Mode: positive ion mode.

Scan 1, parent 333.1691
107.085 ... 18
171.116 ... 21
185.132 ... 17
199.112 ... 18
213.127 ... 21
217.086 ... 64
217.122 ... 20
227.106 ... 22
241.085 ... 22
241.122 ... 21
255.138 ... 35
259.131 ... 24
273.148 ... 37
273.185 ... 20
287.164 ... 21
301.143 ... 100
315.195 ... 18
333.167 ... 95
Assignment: The ion is C19H25O5+. It comes off at 863 s.
Annotated peaks: 333.167 = precursor | 301.143 = C18H21O4+ | 287.164 = C18H23O3+ | 273.148 = C17H21O3+ | 255.138 = C17H19O2+ | 241.122 = C16H17O2+ | 227.106 = C15H15O2+ | 217.122 = C14H17O2+ | 217.086 = C13H13O3+ | 213.127 = C15H17O+ | 199.112 = C14H15O+ | 185.132 = C14H17+ | 171.116 = C13H15+ | 107.085 = C8H11+

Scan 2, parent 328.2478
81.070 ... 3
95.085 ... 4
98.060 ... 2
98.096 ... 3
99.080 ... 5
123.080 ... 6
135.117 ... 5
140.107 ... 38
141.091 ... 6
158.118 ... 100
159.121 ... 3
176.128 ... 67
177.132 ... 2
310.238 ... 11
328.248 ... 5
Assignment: Level 2: C18H33NO4 | [M+H]+ | CC(C)CC1NC(=O)CCCCCCCC(C)OC(=O)CC1O. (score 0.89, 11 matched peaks). It comes off at 868 s.
Annotated peaks: 328.248 = precursor | 310.238 = C18H32NO3+ | 176.128 = C8H18NO3+ | 158.118 = C8H16NO2+ | 140.107 = C8H14NO+ | 135.117 = C10H15+ | 123.080 = C8H11O+

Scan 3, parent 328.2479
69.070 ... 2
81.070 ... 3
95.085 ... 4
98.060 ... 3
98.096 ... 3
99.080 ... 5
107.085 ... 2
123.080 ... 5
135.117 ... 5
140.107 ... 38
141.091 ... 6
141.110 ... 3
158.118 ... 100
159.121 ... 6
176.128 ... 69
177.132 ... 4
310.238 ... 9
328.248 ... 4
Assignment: [M+H]+ of C18H33NO4; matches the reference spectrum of CC(C)CC1NC(=O)CCCCCCCC(C)OC(=O)CC1O. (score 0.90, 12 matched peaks). It comes off at 869 s.
Annotated peaks: 328.248 = precursor | 310.238 = C18H32NO3+ | 176.128 = C8H18NO3+ | 158.118 = C8H16NO2+ | 140.107 = C8H14NO+ | 135.117 = C10H15+ | 123.080 = C8H11O+ | 107.085 = C8H11+

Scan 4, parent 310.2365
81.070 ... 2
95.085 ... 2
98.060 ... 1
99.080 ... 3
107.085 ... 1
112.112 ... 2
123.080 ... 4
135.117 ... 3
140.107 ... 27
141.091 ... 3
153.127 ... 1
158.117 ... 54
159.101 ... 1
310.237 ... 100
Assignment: The ion is C18H32NO3+. It comes off at 871 s.
Annotated peaks: 310.237 = precursor | 158.117 = C8H16NO2+ | 141.091 = C8H13O2+ | 140.107 = C8H14NO+ | 135.117 = C10H15+ | 123.080 = C8H11O+ | 99.080 = C6H11O+ | 81.070 = C6H9+

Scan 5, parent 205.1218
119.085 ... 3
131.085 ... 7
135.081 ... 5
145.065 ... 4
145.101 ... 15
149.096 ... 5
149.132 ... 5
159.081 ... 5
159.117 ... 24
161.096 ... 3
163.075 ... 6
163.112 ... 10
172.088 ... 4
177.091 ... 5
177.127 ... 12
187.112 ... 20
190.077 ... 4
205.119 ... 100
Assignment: No confident match or formula. It comes off at 874 s.

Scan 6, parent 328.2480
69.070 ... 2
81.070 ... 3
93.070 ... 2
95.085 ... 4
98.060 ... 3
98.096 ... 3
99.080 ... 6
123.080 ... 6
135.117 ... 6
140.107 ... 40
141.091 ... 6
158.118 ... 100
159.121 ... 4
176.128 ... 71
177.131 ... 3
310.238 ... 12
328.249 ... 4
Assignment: Level 2: C18H33NO4 | [M+H]+ | CC(C)CC1NC(=O)CCCCCCCC(C)OC(=O)CC1O. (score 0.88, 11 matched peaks). It comes off at 878 s.
Annotated peaks: 328.249 = precursor | 310.238 = C18H32NO3+ | 176.128 = C8H18NO3+ | 158.118 = C8H16NO2+ | 140.107 = C8H14NO+ | 135.117 = C10H15+ | 123.080 = C8H11O+

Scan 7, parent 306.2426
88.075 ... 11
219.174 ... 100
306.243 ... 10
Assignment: The ion is C19H32NO2+. Likely class: Benzene and substituted derivatives. It comes off at 879 s.
Annotated peaks: 306.243 = precursor | 219.174 = C15H23O+ | 88.075 = C4H10NO+

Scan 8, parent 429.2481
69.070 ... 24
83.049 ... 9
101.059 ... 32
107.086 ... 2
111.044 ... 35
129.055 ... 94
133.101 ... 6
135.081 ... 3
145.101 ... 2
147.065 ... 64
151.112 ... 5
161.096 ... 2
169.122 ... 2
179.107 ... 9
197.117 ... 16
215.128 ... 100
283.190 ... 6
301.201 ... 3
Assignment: The ion is C22H37O8+. It comes off at 880 s.
Annotated peaks: 283.190 = C16H27O4+ | 215.128 = C11H19O4+ | 197.117 = C11H17O3+ | 179.107 = C11H15O2+ | 151.112 = C10H15O+ | 147.065 = C6H11O4+ | 133.101 = C10H13+ | 129.055 = C6H9O3+ | 111.044 = C6H7O2+ | 101.059 = C5H9O2+ | 83.049 = C5H7O+ | 69.070 = C5H9+

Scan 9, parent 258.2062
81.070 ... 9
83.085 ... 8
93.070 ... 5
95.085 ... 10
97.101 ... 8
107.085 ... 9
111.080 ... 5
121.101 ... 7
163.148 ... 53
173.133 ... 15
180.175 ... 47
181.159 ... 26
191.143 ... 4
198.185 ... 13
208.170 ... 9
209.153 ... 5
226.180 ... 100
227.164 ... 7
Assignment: C14H28NO3+; most likely C14H27NO3 as [M+H]+. No structure assigned. Likely class: Fatty Acyls. It comes off at 888 s.
Annotated peaks: 227.164 = C13H23O3+ | 226.180 = C13H24NO2+ | 209.153 = C13H21O2+ | 208.170 = C13H22NO+ | 198.185 = C12H24NO+ | 191.143 = C13H19O+ | 181.159 = C12H21O+ | 180.175 = C12H22N+ | 173.133 = C13H17+ | 163.148 = C12H19+ | 121.101 = C9H13+ | 111.080 = C7H11O+ | 107.085 = C8H11+ | 97.101 = C7H13+ | 95.085 = C7H11+ | 93.070 = C7H9+ | 83.085 = C6H11+ | 81.070 = C6H9+
Possible structures for C14H27NO3 [M+H]+ (probability): COC(=O)CCCCCCCCCCCC(N)=O (in silico) (9%) | 14-amino-14-oxotetradecanoic acid, NC(=O)CCCCCCCCCCCCC(=O)O (in silico) (3%) | none of these (88%)

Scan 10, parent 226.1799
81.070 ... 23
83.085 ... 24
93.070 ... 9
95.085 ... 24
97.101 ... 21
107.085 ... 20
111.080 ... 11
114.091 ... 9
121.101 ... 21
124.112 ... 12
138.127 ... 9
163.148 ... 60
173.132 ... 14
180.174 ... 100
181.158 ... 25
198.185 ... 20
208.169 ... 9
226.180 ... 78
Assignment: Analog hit: Brassylic acid | O=C(O)CCCCCCCCCCCC(=O)O | [M+H-H2O]+ | delta -0.9840 | +HN -O. Ion formula C13H24NO2+. Treat the relationship as a lead only. Possibly an in-source product of scan 9. It comes off at 888 s.
Annotated peaks: 226.180 = precursor | 208.169 = C13H22NO+ | 181.158 = C12H21O+ | 180.174 = C12H22N+ | 173.132 = C13H17+ | 163.148 = C12H19+ | 138.127 = C9H16N+ | 124.112 = C8H14N+ | 121.101 = C9H13+ | 114.091 = C6H12NO+ | 111.080 = C7H11O+ | 107.085 = C8H11+ | 97.101 = C7H13+ | 95.085 = C7H11+ | 93.070 = C7H9+ | 83.085 = C6H11+ | 81.070 = C6H9+

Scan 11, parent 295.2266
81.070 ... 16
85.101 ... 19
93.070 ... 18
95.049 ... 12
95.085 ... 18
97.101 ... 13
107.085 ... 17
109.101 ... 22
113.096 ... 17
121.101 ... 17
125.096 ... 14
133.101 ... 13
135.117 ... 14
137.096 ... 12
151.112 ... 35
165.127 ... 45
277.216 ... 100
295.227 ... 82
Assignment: C18H31O3+; most likely C18H30O3 as [M+H]+. No structure assigned. It comes off at 894 s.
Annotated peaks: 295.227 = precursor | 277.216 = C18H29O2+ | 165.127 = C11H17O+ | 151.112 = C10H15O+ | 137.096 = C9H13O+ | 135.117 = C10H15+ | 133.101 = C10H13+ | 125.096 = C8H13O+ | 121.101 = C9H13+ | 113.096 = C7H13O+ | 109.101 = C8H13+ | 107.085 = C8H11+ | 97.101 = C7H13+ | 95.085 = C7H11+ | 95.049 = C6H7O+ | 93.070 = C7H9+ | 85.101 = C6H13+ | 81.070 = C6H9+

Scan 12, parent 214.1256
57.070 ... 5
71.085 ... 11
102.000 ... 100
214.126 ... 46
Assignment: Best structure, with high confidence: Octhilinone, CCCCCCCCn1sccc1=O (C11H19NOS, [M+H]+). It comes off at 910 s.
Annotated peaks: 214.126 = precursor | 102.000 = C3H4NOS+ | 71.085 = C5H11+ (*CCCCC) | 57.070 = C4H9+ (*CCCC)
Possible structures for C11H19NOS [M+H]+ (probability): Octhilinone, CCCCCCCCn1sccc1=O (97%) | none of these (3%)

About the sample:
Source given for the study: environmental samples
MS platform: Q Exactive
Preparation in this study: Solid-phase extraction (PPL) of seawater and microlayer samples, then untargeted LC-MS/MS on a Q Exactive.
Material: dissolved organic matter
Setting: seaspray mesocosm
Extract: solid-phase extraction (PPL)
Title: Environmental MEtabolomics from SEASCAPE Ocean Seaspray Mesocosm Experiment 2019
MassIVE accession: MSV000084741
